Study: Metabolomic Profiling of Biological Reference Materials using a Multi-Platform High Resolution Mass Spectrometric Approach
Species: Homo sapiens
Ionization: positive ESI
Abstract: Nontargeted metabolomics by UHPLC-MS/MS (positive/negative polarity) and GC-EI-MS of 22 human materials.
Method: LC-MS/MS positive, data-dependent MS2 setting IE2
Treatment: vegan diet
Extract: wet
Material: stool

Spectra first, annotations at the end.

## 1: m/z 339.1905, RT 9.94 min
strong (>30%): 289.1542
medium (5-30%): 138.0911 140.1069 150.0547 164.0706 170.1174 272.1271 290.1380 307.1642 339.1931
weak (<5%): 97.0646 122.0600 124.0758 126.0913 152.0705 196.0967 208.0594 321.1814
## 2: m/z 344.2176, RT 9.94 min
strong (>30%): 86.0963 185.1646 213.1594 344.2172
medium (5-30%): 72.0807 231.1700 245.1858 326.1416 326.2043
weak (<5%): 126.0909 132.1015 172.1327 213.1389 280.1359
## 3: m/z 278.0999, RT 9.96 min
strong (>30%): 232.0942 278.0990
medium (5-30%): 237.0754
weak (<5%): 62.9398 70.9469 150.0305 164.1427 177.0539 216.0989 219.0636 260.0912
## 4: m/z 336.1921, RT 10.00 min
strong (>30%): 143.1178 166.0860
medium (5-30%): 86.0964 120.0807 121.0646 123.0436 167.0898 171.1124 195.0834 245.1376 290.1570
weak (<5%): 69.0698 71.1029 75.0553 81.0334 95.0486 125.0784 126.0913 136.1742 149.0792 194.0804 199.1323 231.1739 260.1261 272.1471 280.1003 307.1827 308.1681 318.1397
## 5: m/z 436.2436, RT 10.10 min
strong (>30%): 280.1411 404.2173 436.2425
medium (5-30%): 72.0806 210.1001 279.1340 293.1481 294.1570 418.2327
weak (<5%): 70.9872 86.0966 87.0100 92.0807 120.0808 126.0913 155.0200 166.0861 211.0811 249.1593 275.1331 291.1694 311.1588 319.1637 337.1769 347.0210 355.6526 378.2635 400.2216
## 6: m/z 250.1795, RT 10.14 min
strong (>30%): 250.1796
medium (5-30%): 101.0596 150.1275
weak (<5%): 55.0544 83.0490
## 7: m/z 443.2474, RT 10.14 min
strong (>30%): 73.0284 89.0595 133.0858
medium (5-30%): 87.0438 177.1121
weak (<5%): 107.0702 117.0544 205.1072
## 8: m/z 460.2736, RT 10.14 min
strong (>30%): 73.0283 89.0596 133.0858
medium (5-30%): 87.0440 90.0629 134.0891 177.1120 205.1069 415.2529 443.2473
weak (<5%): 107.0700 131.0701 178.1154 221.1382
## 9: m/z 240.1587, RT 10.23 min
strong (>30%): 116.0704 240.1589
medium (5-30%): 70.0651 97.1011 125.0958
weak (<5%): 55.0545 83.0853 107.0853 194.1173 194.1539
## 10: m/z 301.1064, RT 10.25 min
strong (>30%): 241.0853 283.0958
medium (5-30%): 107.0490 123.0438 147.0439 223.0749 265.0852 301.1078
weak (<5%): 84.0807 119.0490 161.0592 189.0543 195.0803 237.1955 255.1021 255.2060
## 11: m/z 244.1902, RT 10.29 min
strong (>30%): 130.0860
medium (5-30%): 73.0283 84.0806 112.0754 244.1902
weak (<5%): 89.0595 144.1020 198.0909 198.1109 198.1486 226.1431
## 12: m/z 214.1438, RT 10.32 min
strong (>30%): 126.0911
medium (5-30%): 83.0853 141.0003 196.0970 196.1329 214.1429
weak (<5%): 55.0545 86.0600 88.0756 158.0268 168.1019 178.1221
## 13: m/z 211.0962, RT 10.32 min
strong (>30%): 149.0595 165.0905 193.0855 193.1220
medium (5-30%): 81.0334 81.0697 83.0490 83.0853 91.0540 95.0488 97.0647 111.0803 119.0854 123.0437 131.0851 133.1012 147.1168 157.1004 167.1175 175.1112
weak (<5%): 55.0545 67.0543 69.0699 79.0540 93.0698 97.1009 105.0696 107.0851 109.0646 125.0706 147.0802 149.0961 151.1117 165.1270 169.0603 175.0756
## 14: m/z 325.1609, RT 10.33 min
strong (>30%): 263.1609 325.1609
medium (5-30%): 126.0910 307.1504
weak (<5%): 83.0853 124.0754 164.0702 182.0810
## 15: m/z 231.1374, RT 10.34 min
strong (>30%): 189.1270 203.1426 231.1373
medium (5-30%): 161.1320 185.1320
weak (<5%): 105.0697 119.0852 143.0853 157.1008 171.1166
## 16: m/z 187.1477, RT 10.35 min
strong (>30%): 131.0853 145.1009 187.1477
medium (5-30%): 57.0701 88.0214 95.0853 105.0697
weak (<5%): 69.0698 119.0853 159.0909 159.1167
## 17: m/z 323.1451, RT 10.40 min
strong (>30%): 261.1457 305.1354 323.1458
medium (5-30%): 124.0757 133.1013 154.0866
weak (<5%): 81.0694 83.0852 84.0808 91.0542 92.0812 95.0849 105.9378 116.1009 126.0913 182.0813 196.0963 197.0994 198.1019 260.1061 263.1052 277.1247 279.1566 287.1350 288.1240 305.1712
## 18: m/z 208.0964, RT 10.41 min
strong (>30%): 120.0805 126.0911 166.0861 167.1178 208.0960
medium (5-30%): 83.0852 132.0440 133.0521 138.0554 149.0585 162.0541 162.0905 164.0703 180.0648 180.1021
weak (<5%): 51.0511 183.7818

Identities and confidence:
1 (339.1905): Best ion formula, uncertain: C17H27N2O5+.
Peak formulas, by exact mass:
- m/z 138.0911 C8H12NO+
- m/z 140.1069 C8H14NO+
- m/z 150.0547 C8H8NO2+
- m/z 164.0706 C9H10NO2+
- m/z 170.1174 C9H16NO2+
- m/z 272.1271 C16H18NO3+ (CH9NO2 lost)
- m/z 289.1542 C16H21N2O3+ (CH6O2 lost)
- m/z 290.1380 C16H20NO4+ (CH7NO lost)
- m/z 307.1642 C16H23N2O4+ (CH4O lost)
- m/z 321.1814 C17H25N2O4+ (H2O lost)
- m/z 339.1931 precursor
2 (344.2176): Best ion formula, uncertain: C16H30N3O5+.
Peak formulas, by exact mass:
- m/z 72.0807 C4H10N+
- m/z 86.0963 C5H12N+
- m/z 132.1015 C6H14NO2+
- m/z 185.1646 C10H21N2O+
- m/z 213.1594 C11H21N2O2+
- m/z 231.1700 C11H23N2O3+
- m/z 245.1858 C12H25N2O3+ (C4H5NO2 lost)
- m/z 344.2172 precursor
3 (278.0999): C12H17NNaO5+; most likely C12H17NO5 as [M+Na]+. No structure assigned.
Peak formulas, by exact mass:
- m/z 177.0539 C10H9O3+
- m/z 216.0989 C11H15NNaO2+ (CH2O3 lost)
- m/z 232.0942 C11H15NNaO3+ (CH2O2 lost)
- m/z 237.0754 C12H13O5+ (H4NNa lost)
- m/z 278.0990 precursor
4 (336.1921): C17H26N3O4+; most likely C17H25N3O4 as [M+H]+. No structure assigned.
Ranked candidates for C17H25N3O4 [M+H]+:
- Gly-Ile-Phe, CCC(C)C(NC(=O)CN)C(=O)NC(Cc1ccccc1)C(=O)O: 49%
- Gly-Leu-Phe, CC(C)CC(NC(=O)CN)C(=O)NC(Cc1ccccc1)C(=O)O: 25%
- not listed: 26%
Peak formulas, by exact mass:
- m/z 75.0553 C2H7N2O+
- m/z 86.0964 C5H12N+
- m/z 120.0807 C8H10N+
- m/z 121.0646 C8H9O+
- m/z 123.0436 C7H7O2+
- m/z 143.1178 C7H15N2O+
- m/z 166.0860 C9H12NO2+
- m/z 171.1124 C8H15N2O2+
5 (436.2436): Ion formula C22H34N3O6+; adduct and structure open.
Peak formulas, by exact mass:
- m/z 72.0806 C4H10N+
- m/z 86.0966 C5H12N+
- m/z 120.0808 C8H10N+
- m/z 126.0913 C7H12NO+
- m/z 166.0861 C9H12NO2+
- m/z 210.1001 C10H14N2O3+•
- m/z 249.1593 C14H21N2O2+
- m/z 279.1340 C14H19N2O4+
- m/z 280.1411 C14H20N2O4+•
- m/z 291.1694 C16H23N2O3+
- m/z 293.1481 C15H21N2O4+
- m/z 294.1570 C15H22N2O4+•
- m/z 311.1588 C15H23N2O5+
- m/z 319.1637 C17H23N2O4+
- m/z 400.2216 C22H30N3O4+ (2 H2O lost)
- m/z 404.2173 C21H30N3O5+ (CH4O lost)
- m/z 418.2327 C22H32N3O5+ (H2O lost)
- m/z 436.2425 precursor
6 (250.1795): Ion formula C15H24NO2+; adduct and structure open.
Peak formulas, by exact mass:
- m/z 55.0544 C4H7+
- m/z 83.0490 C5H7O+
- m/z 101.0596 C5H9O2+
- m/z 150.1275 C10H16N+
- m/z 250.1796 precursor
7 (443.2474): C19H39O11+; most likely C19H38O11 as [M+H]+. No structure assigned.
Ranked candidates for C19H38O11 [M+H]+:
- O=COCCOCCOCCOCCOCCOCCOCCOCCOCCO (in silico): 17%
- O=C(O)CCOCCOCCOCCOCCOCCOCCOCCOCCO: 5%
- not listed: 78%
Peak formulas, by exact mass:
- m/z 73.0284 C3H5O2+
- m/z 87.0438 C4H7O2+
- m/z 89.0595 C4H9O2+
- m/z 133.0858 C6H13O3+
- m/z 177.1121 C8H17O4+
- m/z 205.1072 C9H17O5+
8 (460.2736): C19H42NO11+; most likely C19H38O11 as [M+NH4]+. No structure assigned. Class: Carboxylic acids and derivatives.
Ranked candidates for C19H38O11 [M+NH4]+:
- O=COCCOCCOCCOCCOCCOCCOCCOCCOCCO (in silico): 21%
- not listed: 79%
Peak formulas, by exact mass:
- m/z 73.0283 C3H5O2+
- m/z 87.0440 C4H7O2+
- m/z 89.0596 C4H9O2+
- m/z 133.0858 C6H13O3+
- m/z 177.1120 C8H17O4+
- m/z 205.1069 C9H17O5+
- m/z 415.2529 C18H39O10+ (CH3NO lost)
- m/z 443.2473 C19H39O11+ (NH3 lost)
9 (240.1587): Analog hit: 3-hydroxylauroyl proline | CCCCCCCCCC(O)CC(=O)N1CCCC1C(=O)O | [M+H-H2O]+ | delta -56.0626 | -C4H8. That gives C13H22NO3+. The scaffold is a hypothesis.
Peak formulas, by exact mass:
- m/z 55.0545 C4H7+
- m/z 70.0651 C4H8N+
- m/z 83.0853 C6H11+
- m/z 97.1011 C7H13+
- m/z 107.0853 C8H11+
- m/z 116.0704 C5H10NO2+
- m/z 125.0958 C8H13O+
- m/z 194.1539 C12H20NO+ (CH2O2 lost)
- m/z 240.1589 precursor
10 (301.1064): Ion formula C17H17O5+; adduct and structure open.
Ranked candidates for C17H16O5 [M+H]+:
- O=C(O)C=Cc1ccc(O)c(O)c1CCc1ccc(O)cc1: 6%
- O=C1CC(c2ccc(O)c(O)c2)C(Cc2ccc(O)cc2)O1 (in silico): 4%
- not listed: 90%
Peak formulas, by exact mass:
- m/z 107.0490 C7H7O+
- m/z 123.0438 C7H7O2+
- m/z 147.0439 C9H7O2+
- m/z 189.0543 C11H9O3+
- m/z 223.0749 C15H11O2+ (C2H6O3 lost)
- m/z 241.0853 C15H13O3+ (C2H4O2 lost)
- m/z 255.1021 C16H15O3+ (CH2O2 lost)
- m/z 265.0852 C17H13O3+ (2 H2O lost)
- m/z 283.0958 C17H15O4+ (H2O lost)
- m/z 301.1078 precursor
11 (244.1902): C13H26NO3+; most likely C13H25NO3 as [M+H]+. No structure assigned.
Peak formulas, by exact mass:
- m/z 73.0283 C3H5O2+
- m/z 84.0806 C5H10N+
- m/z 112.0754 C6H10NO+
- m/z 130.0860 C6H12NO2+
- m/z 244.1902 precursor
12 (214.1438): Ion formula C11H20NO3+; adduct and structure open.
Peak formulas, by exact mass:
- m/z 83.0853 C6H11+
- m/z 126.0911 C7H12NO+ (C4H8O2 lost)
- m/z 196.1329 C11H18NO2+ (H2O lost)
- m/z 214.1429 precursor
13 (211.0962): C11H15O4+; most likely C11H14O4 as [M+H]+. No structure assigned.
Ranked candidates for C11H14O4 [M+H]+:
- O=C(O)CCCCc1cc(O)cc(O)c1: 27%
- 5-34DiHydroxyPhenylValeric acid, O=C(O)CCCCc1ccc(O)c(O)c1: 13%
- not listed: 60%
Peak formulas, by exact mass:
- m/z 55.0545 C4H7+
- m/z 67.0543 C5H7+
- m/z 81.0334 C5H5O+
- m/z 81.0697 C6H9+
- m/z 83.0490 C5H7O+
- m/z 83.0853 C6H11+
- m/z 91.0540 C7H7+
- m/z 93.0698 C7H9+
- m/z 95.0488 C6H7O+
- m/z 97.0647 C6H9O+
- m/z 97.1009 C7H13+
- m/z 111.0803 C7H11O+
- m/z 119.0854 C9H11+ (C2H4O4 lost)
- m/z 123.0437 C7H7O2+ (C4H8O2 lost)
- m/z 131.0851 C10H11+ (CH4O4 lost)
- m/z 133.1012 C10H13+ (CH2O4 lost)
- m/z 147.0802 C10H11O+ (CH2O2 + H2O lost)
- m/z 149.0595 C9H9O2+ (C2H6O2 lost)
- m/z 165.0905 C10H13O2+ (CH2O2 lost)
- m/z 193.0855 C11H13O3+ (H2O lost)
14 (325.1609): C15H26NaO6+; most likely C15H26O6 as [M+Na]+. No structure assigned.
Peak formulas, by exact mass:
- m/z 263.1609 C14H24NaO3+ (CH2O3 lost)
- m/z 307.1504 C15H24NaO5+ (H2O lost)
- m/z 325.1609 precursor
15 (231.1374): Ion formula C15H19O2+; adduct and structure open.
Peak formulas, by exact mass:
- m/z 161.1320 C12H17+ (C3H2O2 lost)
- m/z 171.1166 C13H15+ (C2H4O2 lost)
- m/z 185.1320 C14H17+ (CH2O2 lost)
- m/z 189.1270 C13H17O+ (C2H2O lost)
- m/z 203.1426 C14H19O+ (CO lost)
- m/z 231.1373 precursor
16 (187.1477): Ion formula C14H19+; adduct and structure open.
Peak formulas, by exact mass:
- m/z 57.0701 C4H9+
- m/z 69.0698 C5H9+
- m/z 95.0853 C7H11+ (C7H8 lost)
- m/z 105.0697 C8H9+ (C6H10 lost)
- m/z 119.0853 C9H11+ (C5H8 lost)
- m/z 131.0853 C10H11+ (C4H8 lost)
- m/z 145.1009 C11H13+ (C3H6 lost)
- m/z 187.1477 precursor
17 (323.1451): C15H24NaO6+; most likely C15H24O6 as [M+Na]+. No structure assigned.
Peak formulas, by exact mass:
- m/z 83.0852 C6H11+
- m/z 133.1013 C10H13+
- m/z 261.1457 C14H22NaO3+ (CH2O3 lost)
- m/z 305.1354 C15H22NaO5+ (H2O lost)
- m/z 323.1458 precursor
18 (208.0964): [M+H]+ of C11H13NO3: N-acetylphenylalanine, CC(=O)NC(Cc1ccccc1)C(=O)O. Class: Carboxylic acids and derivatives.
Ranked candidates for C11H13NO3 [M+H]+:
- N-acetylphenylalanine, CC(=O)NC(Cc1ccccc1)C(=O)O: 91%
- not listed: 9%
Peak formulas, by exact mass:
- m/z 83.0852 C6H11+
- m/z 120.0805 C8H10N+ phenylalanine immonium
- m/z 126.0911 C7H12NO+ (C4H2O2 lost)
- m/z 132.0440 C8H6NO+ (C3H8O2 lost)
- m/z 133.0521 C8H7NO+•
- m/z 138.0554 C7H8NO2+ (C4H6O lost)
- m/z 149.0585 C9H9O2+ (*C(Cc1ccccc1)C(=O)O)
- m/z 162.0541 C9H8NO2+ (C2H6O lost)
- m/z 162.0905 C10H12NO+ (CH2O2 lost)
- m/z 164.0703 C9H10NO2+ (C2H4O lost)
- m/z 166.0861 C9H12NO2+ (C2H2O lost)
- m/z 180.0648 C9H10NO3+ (C2H4 lost)
- m/z 180.1021 C10H14NO2+ (CO lost)
- m/z 208.0960 precursor
